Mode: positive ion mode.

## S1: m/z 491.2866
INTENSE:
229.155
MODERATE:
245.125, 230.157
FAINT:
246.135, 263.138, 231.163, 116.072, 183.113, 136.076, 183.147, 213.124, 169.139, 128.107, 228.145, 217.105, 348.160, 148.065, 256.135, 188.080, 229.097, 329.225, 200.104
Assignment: C25H39N4O6+; most likely C25H38N4O6 as [M+H]+. No structure assigned. RT = 2.8 min.
Candidates for C25H38N4O6 [M+H]+, with the chance of each: tyrosyl-l-valyl-l-prolyl-l-leucine, CC(C)CC(NC(=O)C1CCCN1C(=O)C(NC(=O)C(N)Cc1ccc(O)cc1)C(C)C)C(=O)O 0.27; CCC(C)C(NC(=O)C1CCCN1C(=O)C(NC(=O)C(N)Cc1ccc(O)cc1)C(C)C)C(=O)O (in silico) 0.07; none of these 0.66
Peak formulas, by exact mass: 136.076 = C8H10NO+; 183.113 = C9H15N2O2+; 183.147 = C10H19N2O+; 229.155 = C11H21N2O3+; 246.135 = C11H20NO5+; 263.138 = C14H19N2O3+

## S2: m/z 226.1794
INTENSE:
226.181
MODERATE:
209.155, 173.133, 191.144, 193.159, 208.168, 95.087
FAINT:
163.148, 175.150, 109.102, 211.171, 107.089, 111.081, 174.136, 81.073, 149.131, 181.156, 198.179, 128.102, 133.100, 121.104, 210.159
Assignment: Tentative composition C13H24NO2+. RT = 7.7 min.
Peak formulas, by exact mass: 95.087 = C7H11+; 109.102 = C8H13+; 111.081 = C7H11O+; 133.100 = C10H13+; 149.131 = C11H17+; 163.148 = C12H19+; 173.133 = C13H17+; 191.144 = C13H19O+; 208.168 = C13H22NO+; 209.155 = C13H21O2+; 226.181 = C13H24NO2+ (precursor)

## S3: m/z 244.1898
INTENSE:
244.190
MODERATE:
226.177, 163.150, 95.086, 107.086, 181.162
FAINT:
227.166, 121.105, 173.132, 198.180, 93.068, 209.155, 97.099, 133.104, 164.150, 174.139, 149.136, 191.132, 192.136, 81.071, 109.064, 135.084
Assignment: Ion formula C13H26NO3+; adduct and structure open. RT = 7.7 min.
Peak formulas, by exact mass: 81.071 = C6H9+; 95.086 = C7H11+; 107.086 = C8H11+; 109.064 = C7H9O+; 163.150 = C12H19+; 173.132 = C13H17+; 192.136 = C12H18NO+; 209.155 = C13H21O2+; 226.177 = C13H24NO2+; 227.166 = C13H23O3+; 244.190 = C13H26NO3+ (precursor)

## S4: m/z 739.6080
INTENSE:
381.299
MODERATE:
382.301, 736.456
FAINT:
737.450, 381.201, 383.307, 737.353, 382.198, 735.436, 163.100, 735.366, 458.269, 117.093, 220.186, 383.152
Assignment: Ion formula C42H84NaO8+; adduct and structure open. RT = 7.9 min

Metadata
MS platform: maXis
Run type: blank
Title: Staphylococcus healthy skin isolates
